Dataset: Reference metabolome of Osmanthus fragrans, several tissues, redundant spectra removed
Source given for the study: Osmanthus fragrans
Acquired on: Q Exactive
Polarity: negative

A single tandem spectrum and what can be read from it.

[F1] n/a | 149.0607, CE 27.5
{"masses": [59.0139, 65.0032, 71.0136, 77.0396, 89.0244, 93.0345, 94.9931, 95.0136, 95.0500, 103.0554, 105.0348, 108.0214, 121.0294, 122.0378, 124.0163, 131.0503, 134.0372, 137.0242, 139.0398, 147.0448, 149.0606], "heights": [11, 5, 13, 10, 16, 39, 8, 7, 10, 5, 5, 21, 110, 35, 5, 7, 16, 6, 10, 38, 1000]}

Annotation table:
F1 (149.0607): Ion C9H9O2-, likely [M-H]- of C9H10O2; structure open. Class: Phenols.
Candidates for C9H10O2 [M-H]-, with the chance of each: 4-Allylpyrocatechol, C=CCc1ccc(O)c(O)c1 (43%); Allylpyrocatechol, C=CCc1cccc(O)c1O (5%); 4-ethenyl-3-methylbenzene-1,2-diol, C=Cc1ccc(O)c(O)c1C (3%); something else (49%)
Peak assignments: m/z 59.0139 C2H3O2- (loss of C7H6); m/z 65.0032 C4HO- (loss of C5H8O); m/z 71.0136 C3H3O2- (loss of C6H6); m/z 77.0396 C6H5- (loss of C3H4O2); m/z 93.0345 C6H5O- (loss of C3H4O); m/z 95.0136 C5H3O2- (loss of C4H6); m/z 95.0500 C6H7O- (loss of C3H2O); m/z 103.0554 C8H7- (loss of CH2O2); m/z 105.0348 C7H5O- (loss of C2H4O); m/z 108.0214 C6H4O2-•; m/z 121.0294 C7H5O2- (loss of C2H4); m/z 122.0378 C7H6O2-•; m/z 131.0503 C9H7O- (loss of H2O); m/z 134.0372 C8H6O2-•; m/z 149.0606 precursor
